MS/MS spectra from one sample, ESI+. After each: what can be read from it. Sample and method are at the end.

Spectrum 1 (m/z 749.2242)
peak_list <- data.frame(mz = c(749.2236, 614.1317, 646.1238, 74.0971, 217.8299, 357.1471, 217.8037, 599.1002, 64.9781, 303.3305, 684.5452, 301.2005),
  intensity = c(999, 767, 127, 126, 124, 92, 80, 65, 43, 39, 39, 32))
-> Not annotated. It comes off at 732 s.

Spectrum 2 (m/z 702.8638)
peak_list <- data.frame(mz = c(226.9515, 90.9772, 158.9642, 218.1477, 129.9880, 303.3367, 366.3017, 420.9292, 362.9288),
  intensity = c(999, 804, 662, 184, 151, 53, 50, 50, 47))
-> Not annotated. It comes off at 765 s.

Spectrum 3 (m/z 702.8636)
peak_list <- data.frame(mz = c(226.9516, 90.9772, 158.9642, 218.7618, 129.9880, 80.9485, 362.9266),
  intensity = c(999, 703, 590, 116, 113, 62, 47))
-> Unassigned. It comes off at 782 s.

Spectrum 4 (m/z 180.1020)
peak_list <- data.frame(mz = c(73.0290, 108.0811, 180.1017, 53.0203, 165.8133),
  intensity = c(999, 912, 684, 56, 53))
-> Likely formula C10H13NO2 ([M+H]+, ion C10H14NO2+). (p = 0.92). It comes off at 720 s.

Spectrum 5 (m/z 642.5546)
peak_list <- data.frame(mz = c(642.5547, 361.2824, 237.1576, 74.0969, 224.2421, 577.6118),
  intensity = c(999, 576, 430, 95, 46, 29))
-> No confident match or formula. It comes off at 730 s.

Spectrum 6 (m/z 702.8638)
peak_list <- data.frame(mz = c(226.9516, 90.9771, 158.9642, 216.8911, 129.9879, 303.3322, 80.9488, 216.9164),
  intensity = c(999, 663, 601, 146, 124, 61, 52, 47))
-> Unassigned. It comes off at 787 s.

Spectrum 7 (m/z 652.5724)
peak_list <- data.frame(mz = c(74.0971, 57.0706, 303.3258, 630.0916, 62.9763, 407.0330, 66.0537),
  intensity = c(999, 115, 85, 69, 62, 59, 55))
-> No confident match or formula. It comes off at 715 s.

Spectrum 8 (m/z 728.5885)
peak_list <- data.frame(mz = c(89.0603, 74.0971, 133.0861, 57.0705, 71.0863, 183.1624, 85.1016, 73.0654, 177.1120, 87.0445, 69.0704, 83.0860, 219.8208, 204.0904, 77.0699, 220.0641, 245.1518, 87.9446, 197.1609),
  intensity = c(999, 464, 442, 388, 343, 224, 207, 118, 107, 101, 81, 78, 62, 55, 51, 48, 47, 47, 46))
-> Composition C38H82NO11+; not identified further. Likely class: Organooxygen compounds. (p = 0.94). It comes off at 712 s.

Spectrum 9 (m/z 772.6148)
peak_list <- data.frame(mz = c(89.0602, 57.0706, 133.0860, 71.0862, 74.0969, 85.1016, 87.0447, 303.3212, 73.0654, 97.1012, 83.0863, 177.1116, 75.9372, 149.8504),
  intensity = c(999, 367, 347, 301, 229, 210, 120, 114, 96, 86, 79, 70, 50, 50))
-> Composition C40H86NO12+; not identified further. Likely class: Organooxygen compounds. (p = 0.95). It comes off at 710 s.

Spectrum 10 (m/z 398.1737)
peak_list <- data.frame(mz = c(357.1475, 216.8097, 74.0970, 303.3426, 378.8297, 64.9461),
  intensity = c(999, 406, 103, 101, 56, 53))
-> Unassigned. It comes off at 724 s.

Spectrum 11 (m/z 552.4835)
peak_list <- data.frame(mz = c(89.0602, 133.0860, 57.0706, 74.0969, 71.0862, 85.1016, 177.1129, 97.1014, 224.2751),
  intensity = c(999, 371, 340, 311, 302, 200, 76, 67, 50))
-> Composition C30H66NO7+; not identified further. Likely class: Organooxygen compounds. (p = 0.95). It comes off at 715 s.

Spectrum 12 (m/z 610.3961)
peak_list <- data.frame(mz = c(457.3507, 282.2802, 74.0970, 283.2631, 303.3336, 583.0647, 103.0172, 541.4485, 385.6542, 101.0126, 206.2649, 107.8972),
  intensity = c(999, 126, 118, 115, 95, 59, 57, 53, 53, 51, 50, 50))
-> No confident match or formula. It comes off at 754 s.

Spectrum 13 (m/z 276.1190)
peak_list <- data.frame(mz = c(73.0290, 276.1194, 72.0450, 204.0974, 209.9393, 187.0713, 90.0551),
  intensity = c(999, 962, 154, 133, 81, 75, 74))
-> Composition C10H18N3O6+; not identified further. (p = 0.96). It comes off at 766 s.

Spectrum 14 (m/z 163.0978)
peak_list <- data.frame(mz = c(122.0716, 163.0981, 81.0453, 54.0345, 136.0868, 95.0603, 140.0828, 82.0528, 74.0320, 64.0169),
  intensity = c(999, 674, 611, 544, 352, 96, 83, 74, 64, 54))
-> Composition C8H11N4+; not identified further. (p = 1.00). It comes off at 700 s.

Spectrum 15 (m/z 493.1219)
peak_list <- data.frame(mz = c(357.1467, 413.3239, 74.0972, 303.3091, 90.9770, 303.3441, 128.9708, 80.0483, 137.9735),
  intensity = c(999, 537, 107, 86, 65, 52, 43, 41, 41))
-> No confident match or formula. It comes off at 744 s.

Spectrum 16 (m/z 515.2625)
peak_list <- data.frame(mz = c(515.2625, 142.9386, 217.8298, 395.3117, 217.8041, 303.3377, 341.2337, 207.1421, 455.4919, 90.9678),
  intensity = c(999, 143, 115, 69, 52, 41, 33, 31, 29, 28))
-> No annotation. It comes off at 756 s.

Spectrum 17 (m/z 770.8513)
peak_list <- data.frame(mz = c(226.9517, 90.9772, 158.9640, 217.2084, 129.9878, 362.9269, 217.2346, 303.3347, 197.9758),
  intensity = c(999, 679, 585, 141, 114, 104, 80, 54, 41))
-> Not annotated. It comes off at 800 s.

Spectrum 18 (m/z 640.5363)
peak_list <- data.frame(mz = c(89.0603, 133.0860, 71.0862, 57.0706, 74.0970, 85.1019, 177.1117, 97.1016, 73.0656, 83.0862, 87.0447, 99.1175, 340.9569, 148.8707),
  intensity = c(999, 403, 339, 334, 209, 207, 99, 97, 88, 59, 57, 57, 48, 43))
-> Composition C34H74NO9+; not identified further. Likely class: Organooxygen compounds. (p = 0.98). It comes off at 712 s.

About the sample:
Source given for the study: environmental samples
Acquired on: Q Exactive HF
Preparation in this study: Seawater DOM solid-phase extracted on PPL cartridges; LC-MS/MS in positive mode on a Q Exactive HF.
Run details: method: LC-MS/MS positive mode, Q Exactive HF; extract: PPL solid-phase extraction; material: seawater dissolved organic matter; setting: incubation experiment E1
Title: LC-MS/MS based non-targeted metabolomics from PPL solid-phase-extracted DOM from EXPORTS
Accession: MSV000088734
